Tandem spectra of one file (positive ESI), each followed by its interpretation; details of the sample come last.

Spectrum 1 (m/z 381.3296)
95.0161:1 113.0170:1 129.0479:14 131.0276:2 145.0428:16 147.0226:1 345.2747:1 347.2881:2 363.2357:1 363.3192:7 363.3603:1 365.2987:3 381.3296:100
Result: No annotation. Observed at 5.8 min.

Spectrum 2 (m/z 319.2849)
76.9548:3 85.1014:15[C6H13+] 89.0599:100 95.9149:3 107.0705:9[C4H11O3+] 133.0860:17 136.1642:4 151.0969:26[C6H15O4+] 180.9422:4 195.0513:4
Result: Formula C18H38O4, ion [M+H]+. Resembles Triethylene Glycol Monododecyl Ether (CCCCCCCCCCCCOCCOCCOCCO) but not peak for peak; possibly an isomer. Branching and double-bond position are not determined by this spectrum. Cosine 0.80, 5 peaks. Observed at 6.3 min.

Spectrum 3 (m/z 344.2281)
87.0444:3 89.0598:100[C4H9O2+ (*CCOCCO)] 133.0860:74[C6H13O3+ (*CCOCCOCCO)] 177.1125:17[C8H17O4+ (*CCOCCOCCOCCO)] 215.2018:2 221.1388:3 239.1499:3 256.8825:4 283.1744:4[C12H27O7+ (*OCCOCCOCCOCCOCCOCCO)] 322.6549:2 327.2018:36[C14H31O8+ loss of NH3]
Result: [M+NH4]+ of C14H30O8: heptaethylene glycol, OCCOCCOCCOCCOCCOCCOCCO. Class: Organooxygen compounds. Observed at 2.6 min.
Candidates for C14H30O8 [M+NH4]+, with the chance of each: heptaethylene glycol, OCCOCCOCCOCCOCCOCCOCCO, p=0.96 | something else, p=0.04

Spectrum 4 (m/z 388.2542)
89.0598:100[C4H9O2+ (*CCOCCO)] 131.0706:2 133.0860:67[C6H13O3+ (*CCOCCOCCO)] 177.1122:22[C8H17O4+ (*CCOCCOCCOCCO)] 221.1401:4 283.1788:2 371.2279:28[C16H35O9+ loss of NH3]
Result: [M+NH4]+ of C16H34O9: Octaethylene glycol, OCCOCCOCCOCCOCCOCCOCCOCCO. Class: Organooxygen compounds. Observed at 2.8 min.
Candidates for C16H34O9 [M+NH4]+, with the chance of each: Octaethylene glycol, OCCOCCOCCOCCOCCOCCOCCOCCO, p=0.91 | something else, p=0.09

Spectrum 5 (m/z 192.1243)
83.0605:13[C4H7N2+] 108.0558:33[C5H6N3+ loss of C4H8N2] 109.0761:21[C6H9N2+ loss of C3H5N3] 110.0715:40[C5H8N3+ loss of C4H6N2] 111.0794:30 112.0870:16[C5H10N3+ loss of C4H4N2] 122.0714:18[C6H8N3+ loss of C3H6N2] 123.0792:20[C6H9N3+•] 124.0872:13[C6H10N3+ loss of C3H4N2] 134.0712:15[C7H8N3+ loss of C2H6N2] 149.0822:61[C7H9N4+ loss of C2H5N] 150.0894:17[C7H10N4+•] 150.1028:22[C8H12N3+ loss of CH2N2] 151.0979:62[C7H11N4+ loss of C2H3N] 152.1064:14[C7H12N4+•] 164.1059:15[C8H12N4+•] 175.0980:27[C9H11N4+ loss of NH3] 192.1246:100[C9H14N5+ (precursor)]
Result: Ion formula C9H14N5+; adduct and structure open. Observed at 6.6 min.

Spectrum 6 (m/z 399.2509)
83.0858:27[C6H11+] 98.9843:16[H4O4P+] 101.0962:38[C6H13O+ (*CCOCCCC)] 124.9999:6[C2H6O4P+] 143.0106:16[C2H8O5P+] 199.0732:100[C6H16O5P+] 225.0892:2[C8H18O5P+] 243.0995:4[C8H20O6P+] 299.1622:45[C12H28O6P+ (*OP(=O)(OCCOCCCC)OCCOCCCC)] 399.2507:7[C18H40O7P+ (precursor)]
Result: Level 2: Tri(butoxyethyl)phosphate | C18H39O7P | [M+H]+ | CCCCOCCOP(=O)(OCCOCCCC)OCCOCCCC. Compound class: Organic acids and derivatives > Organic phosphoric acids and derivatives. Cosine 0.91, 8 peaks. Observed at 6.0 min.

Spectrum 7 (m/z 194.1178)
107.0493:4[C7H7O+ loss of C4H9NO] 111.9685:11 129.9792:6 135.0442:49[C8H7O2+ loss of C3H9N] 152.9949:1 194.1178:100[C11H16NO2+ (precursor)]
Result: Ion formula C11H16NO2+; adduct and structure open. Observed at 5.2 min.
Candidates for C11H16NO2 [M]+, with the chance of each: (4-carboxyphenyl)methyl-trimethylazanium, C[N+](C)(C)Cc1ccc(C(=O)O)cc1, p=0.37 | something else, p=0.63

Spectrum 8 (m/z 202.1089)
79.0294:6[C4H3N2+] 93.0449:7[C5H5N2+] 120.0558:25[C6H6N3+ loss of C4H6N2] 121.0638:5 134.0715:5[C7H8N3+ loss of C3H4N2] 136.0426:9 136.0871:3 138.0664:3 161.0824:100[C8H9N4+ loss of C2H3N] 162.0907:4 175.0982:4 179.0931:17 202.1088:32[C10H12N5+ (precursor)]
Result: Ion formula C10H12N5+; adduct and structure open. Observed at 6.2 min.

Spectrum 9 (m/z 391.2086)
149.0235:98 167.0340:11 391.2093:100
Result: Unknown. Observed at 5.8 min.

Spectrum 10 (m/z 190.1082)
80.0497:17[C5H6N+] 81.0449:5[C4H5N2+] 85.0395:3 107.0605:6[C6H7N2+ loss of C3H5N3] 107.9668:14 108.0560:16[C5H6N3+ loss of C4H6N2] 108.0634:4 110.0714:5[C5H8N3+ loss of C4H4N2] 122.0714:10[C6H8N3+ loss of C3H4N2] 124.0871:14[C6H10N3+ loss of C3H2N2] 148.0738:6 148.0863:13[C8H10N3+ loss of CH2N2] 149.0239:6 149.0821:100[C7H9N4+ loss of C2H3N] 150.0899:12[C7H10N4+•] 163.0977:8[C8H11N4+ loss of HCN] 173.0823:8[C9H9N4+ loss of NH3] 190.1079:38[C9H12N5+ (precursor)]
Result: Ion formula C9H12N5+; adduct and structure open. Observed at 6.6 min.

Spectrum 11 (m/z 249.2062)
84.9599:17 97.1014:10[C7H13+] 100.0761:8 102.9703:7 115.1119:100[C7H15O+] 117.0910:61[C6H13O2+] 125.9863:7 143.9972:18 173.1541:65[C10H21O2+ loss of C3H8O2] 226.1704:4
Result: Ion C13H29O4+, likely [M+H]+ of C13H28O4; structure open. Class: Organooxygen compounds. Observed at 5.2 min.
Candidates for C13H28O4 [M+H]+, with the chance of each: Tri(propylene glycol) butyl ether, CCCCOCC(C)OCC(C)OCC(C)O, p=0.30 | 2-[2-(2-butoxypropoxy)propoxy]propan-1-ol, CCCCOC(C)COC(C)COC(C)CO, p=0.08 | 1-[1-(2-butoxypropoxy)propan-2-yloxy]propan-2-ol, CCCCOC(C)COCC(C)OCC(C)O, p=0.04 | something else, p=0.58

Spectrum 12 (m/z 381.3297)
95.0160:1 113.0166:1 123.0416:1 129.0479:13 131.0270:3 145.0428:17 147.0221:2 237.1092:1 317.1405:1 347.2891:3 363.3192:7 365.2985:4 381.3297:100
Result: Unassigned. Observed at 5.6 min.

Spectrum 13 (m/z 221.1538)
81.0700:2 105.0702:4 109.1012:3 119.0856:19[C9H11+] 123.0805:5[C8H11O+ loss of C6H10O] 125.0599:2 133.1012:4[C10H13+ loss of C4H8O2] 137.0599:31[C8H9O2+ loss of C6H12] 137.0963:28[C9H13O+ loss of C5H8O] 147.0807:15[C10H11O+ loss of C4H10O] 151.0757:20[C9H11O2+ loss of C5H10] 161.0964:5[C11H13O+ loss of C3H8O] 161.1324:2 163.1115:3 165.0912:100[C10H13O2+ loss of C4H8] 175.1479:5[C13H19+ loss of CH2O2] 180.0643:4 221.1535:32[C14H21O2+ (precursor)]
Result: Ion formula C14H21O2+; adduct and structure open. Observed at 5.9 min.

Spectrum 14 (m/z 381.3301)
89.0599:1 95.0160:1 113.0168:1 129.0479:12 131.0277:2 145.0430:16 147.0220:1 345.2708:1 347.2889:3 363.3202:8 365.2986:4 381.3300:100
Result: No confident match or formula. Observed at 5.9 min.

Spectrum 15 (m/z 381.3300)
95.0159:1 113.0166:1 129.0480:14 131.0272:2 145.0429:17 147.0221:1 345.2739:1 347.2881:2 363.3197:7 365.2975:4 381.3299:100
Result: Unassigned. Observed at 5.8 min.

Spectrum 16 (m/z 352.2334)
81.0702:12[C6H9+] 83.0857:17[C6H11+] 85.0649:3 89.0599:3 99.0805:11[C6H11O+] 103.0391:17[C4H7O3+] 113.0963:5[C7H13O+] 123.1169:26[C9H15+] 125.1327:4[C9H17+] 141.1277:2 143.1437:2 155.1432:74[C10H19O+] 173.1535:9[C10H21O2+] 185.1538:100[C11H21O2+] 195.1230:2 203.1649:7[C11H23O3+] 215.1644:9[C12H23O3+] 334.2210:2
Result: Ion formula C16H34NO7+; adduct and structure open. Class: Carboxylic acids and derivatives. Observed at 5.9 min.

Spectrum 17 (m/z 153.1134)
83.0606:4 84.0559:2 85.0762:16[C4H9N2+ loss of C3H4N2] 89.0021:4 95.0605:20[C5H7N2+ loss of C2H6N2] 97.0762:2 98.0074:2 109.0762:8[C6H9N2+ loss of CH4N2] 110.0714:46[C5H8N3+ loss of C2H5N] 111.0793:66 111.0914:27[C6H11N2+ loss of CH2N2] 112.0185:3 112.0870:100[C5H10N3+ loss of C2H3N] 126.1025:5[C6H12N3+ loss of HCN] 136.0870:34[C7H10N3+ loss of NH3] 153.1135:88[C7H13N4+ (precursor)]
Result: Ion formula C7H13N4+; adduct and structure open. Observed at 6.7 min.

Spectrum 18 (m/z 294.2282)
87.0442:100[C4H7O2+] 96.0200:3 97.1018:7[C7H13+] 101.0962:7[C6H13O+] 115.0391:24[C5H7O3+] 115.1119:96[C7H15O+] 117.0911:23[C6H13O2+] 173.1537:68[C10H21O2+] 179.8064:3 249.2065:13[C13H29O4+ loss of CH3NO] 277.2016:21[C14H29O5+ loss of NH3]
Result: Ion C14H32NO5+, likely [M+NH4]+ of C14H28O5; structure open. Observed at 5.7 min.
Candidates for C14H28O5 [M+NH4]+, with the chance of each: 2-[2-(2-butoxypropoxy)propoxy]propyl formate, CCCCOC(C)COC(C)COC(C)COC=O, p=0.09 | CCCCOCC(C)OCC(C)OCC(C)OC=O (in silico), p=0.07 | CCCCOCCCOCCCOCCCOC=O (in silico), p=0.03 | 2-[2-(2-butan-2-yloxypropoxy)propoxy]propyl formate, CCC(C)OC(C)COC(C)COC(C)COC=O, p=0.03 | something else, p=0.78

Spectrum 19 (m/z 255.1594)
95.0855:4[C7H11+] 109.1012:14[C8H13+] 111.0806:2 125.0962:3 135.0805:3 137.0962:6[C9H13O+] 139.0754:10[C8H11O2+] 149.1326:10[C11H17+] 151.1481:10[C11H19+] 153.0911:2 167.1431:7[C11H19O+ loss of C3H4O3] 175.1482:3 191.1431:4 193.1588:4 195.1380:100[C12H19O2+ loss of C2H4O2] 255.1592:11[C14H23O4+ (precursor)]
Result: Ion formula C14H23O4+; adduct and structure open. Observed at 5.3 min.

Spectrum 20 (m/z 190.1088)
80.0497:17[C5H6N+] 81.0450:5[C4H5N2+] 107.0605:8[C6H7N2+ loss of C3H5N3] 107.9669:12 108.0558:16[C5H6N3+ loss of C4H6N2] 108.0638:4 110.0714:4 122.0715:13[C6H8N3+ loss of C3H4N2] 124.0871:15[C6H10N3+ loss of C3H2N2] 147.0664:5[C7H7N4+ loss of C2H5N] 148.0744:8 148.0870:13[C8H10N3+ loss of CH2N2] 149.0240:10 149.0822:100[C7H9N4+ loss of C2H3N] 150.0901:9 163.0980:8[C8H11N4+ loss of HCN] 173.0826:9[C9H9N4+ loss of NH3] 190.1080:35[C9H12N5+ (precursor)]
Result: Ion formula C9H12N5+; adduct and structure open. Observed at 6.2 min.

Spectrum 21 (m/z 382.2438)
81.0701:10[C6H9+] 83.0858:14[C6H11+] 85.0651:2 99.0806:9[C6H11O+] 103.0391:33[C4H7O3+] 113.0963:4[C7H13O+] 123.1169:23[C9H15+] 125.1328:5[C9H17+] 129.0477:2 143.1430:2 145.0429:3 155.1432:69[C10H19O+] 173.1537:11[C10H21O2+] 185.1538:100[C11H21O2+] 203.1644:11[C11H23O3+] 215.1645:11[C12H23O3+]
Result: Ion C17H36NO8+, likely [M+NH4]+ of C17H32O8; structure open. Observed at 6.1 min.

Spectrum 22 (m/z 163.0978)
81.0450:28[C4H5N2+ loss of C4H6N2] 82.0527:24 95.0605:10[C5H7N2+ loss of C3H4N2] 97.0762:12[C5H9N2+ loss of C3H2N2] 120.0559:3 121.0762:4 122.0714:100[C6H8N3+ loss of C2H3N] 123.0792:24[C6H9N3+•] 136.0870:36[C7H10N3+ loss of HCN] 140.0819:14 163.0980:81[C8H11N4+ (precursor)]
Result: Ion formula C8H11N4+; adduct and structure open. Observed at 6.3 min.

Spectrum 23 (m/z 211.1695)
81.0701:16[C6H9+] 83.0857:16[C6H11+] 85.0287:17[C4H5O2+] 95.0857:19[C7H11+] 97.0649:18[C6H9O+] 98.9842:19 99.0441:53[C5H7O2+] 101.0963:27[C6H13O+] 109.1013:14[C8H13+] 111.0807:30[C7H11O+] 113.0597:10[C6H9O2+ loss of C7H14] 123.0803:9[C8H11O+ loss of C5H12O] 123.1169:13[C9H15+ loss of C4H8O2] 127.0755:10[C7H11O2+ loss of C6H12] 137.0961:12[C9H13O+ loss of C4H10O] 155.1071:20[C9H15O2+ loss of C4H8] 193.1596:26[C13H21O+ loss of H2O] 211.1695:100[C13H23O2+ (precursor)]
Result: Ion C13H23O2+, likely [M+H]+ of C13H22O2; structure open. Observed at 5.9 min.

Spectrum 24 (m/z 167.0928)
83.0606:3 85.0762:3 109.0762:6[C6H9N2+ loss of CH2N2O] 111.0916:2 124.0870:4 125.0823:100[C5H9N4+ loss of C2H2O] 126.1027:4 150.1027:7 167.0926:13[C7H11N4O+ (precursor)]
Result: Ion C7H11N4O+, likely [M+H]+ of C7H10N4O; structure open. Class: Organonitrogen compounds. Observed at 6.1 min.
Candidates for C7H10N4O [M+H]+, with the chance of each: CC(=O)Nc1nc(C)nc(C)n1 (in silico), p=0.09 | CC(=O)Nc1nnc(C)c(C)n1 (in silico), p=0.05 | N-(4-amino-2-methylpyrimidin-5-yl)acetamide, CC(=O)Nc1cnc(C)nc1N, p=0.04 | something else, p=0.82

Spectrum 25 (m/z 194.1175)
82.9334:1 107.0492:3[C7H7O+ loss of C4H9NO] 108.9609:1 111.9685:10 129.9790:6 130.0166:2 135.0441:45[C8H7O2+ loss of C3H9N] 141.9706:5 142.9784:5 153.0272:1 156.9579:1 170.9728:9 170.9971:2 171.0377:3 194.1175:100[C11H16NO2+ (precursor)]
Result: Ion formula C11H16NO2+; adduct and structure open. Observed at 0.8 min.
Candidates for C11H16NO2 [M]+, with the chance of each: (4-carboxyphenyl)methyl-trimethylazanium, C[N+](C)(C)Cc1ccc(C(=O)O)cc1, p=0.49 | something else, p=0.51

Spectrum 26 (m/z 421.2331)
111.1170:1[C8H15+] 120.9662:1 133.1011:2[C10H13+] 141.0887:2[C6H14NaO2+] 145.1015:1 146.9819:30[C2H5NaO4P+] 187.1476:1[C14H19+] 203.0445:6[C6H13NaO4P+] 221.0553:10[C6H15NaO5P+] 257.2269:1 321.1441:30[C12H27NaO6P+] 403.2858:1 421.2333:100[C18H39NaO7P+ (precursor)]
Result: Ion C18H39NaO7P+, likely [M+Na]+ of C18H39O7P; structure open. Class: Organic phosphoric acids and derivatives. Observed at 6.0 min.
Candidates for C18H39O7P [M+Na]+, with the chance of each: Tri(butoxyethyl)phosphate, CCCCOCCOP(=O)(OCCOCCCC)OCCOCCCC, p=0.17 | something else, p=0.83

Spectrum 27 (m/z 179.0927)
81.0448:2 95.0604:19[C5H7N2+ loss of C3H4N2O] 96.0557:7[C4H6N3+ loss of C4H5NO] 97.0397:4[C4H5N2O+ loss of C4H6N2] 97.0760:3 110.0714:5[C5H8N3+ loss of C3H3NO] 111.0552:3 120.0557:6[C6H6N3+ loss of C2H5NO] 122.0714:2 124.0872:2 136.0870:3 137.0823:100[C6H9N4+ loss of C2H2O] 138.0664:10[C6H8N3O+ loss of C2H3N] 138.1026:7 161.0824:4 162.1026:3 179.0930:25[C8H11N4O+ (precursor)]
Result: Ion formula C8H11N4O+; adduct and structure open. Observed at 6.4 min.

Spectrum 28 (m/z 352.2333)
81.0702:14[C6H9+] 83.0858:21[C6H11+] 95.0857:9[C7H11+] 99.0806:10[C6H11O+] 103.0391:16[C4H7O3+] 109.1014:4 113.0960:4[C7H13O+] 121.1013:2 123.1169:26[C9H15+] 125.1326:4 155.1432:70[C10H19O+] 173.1538:9[C10H21O2+] 185.1538:100[C11H21O2+] 203.1646:6[C11H23O3+] 215.1638:7[C12H23O3+] 335.2946:12
Result: Ion C16H34NO7+, likely [M+NH4]+ of C16H30O7; structure open. Class: Carboxylic acids and derivatives. Observed at 6.4 min.

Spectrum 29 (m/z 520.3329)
87.0440:6[C4H7O2+] 89.0598:100[C4H9O2+ (*CCOCCO)] 133.0860:73[C6H13O3+ (*CCOCCOCCO)] 146.1096:3 177.1121:17[C8H17O4+ (*CCOCCOCCOCCO)] 198.0880:4 221.1389:4[C10H21O5+ (*CCOCCOCCOCCOCCO)] 283.1748:3 310.8388:3 433.7352:4 459.2819:4 475.5207:3 503.3072:13[C22H47O12+ loss of NH3]
Result: Putatively undecaethylene glycol (C22H46O12, [M+NH4]+): OCCOCCOCCOCCOCCOCCOCCOCCOCCOCCOCCO. Class: Organic oxygen compounds / Organooxygen compounds. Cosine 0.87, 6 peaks. Observed at 3.1 min.

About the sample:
Mass spectrometer: Q Exactive
Run type: blank
Title: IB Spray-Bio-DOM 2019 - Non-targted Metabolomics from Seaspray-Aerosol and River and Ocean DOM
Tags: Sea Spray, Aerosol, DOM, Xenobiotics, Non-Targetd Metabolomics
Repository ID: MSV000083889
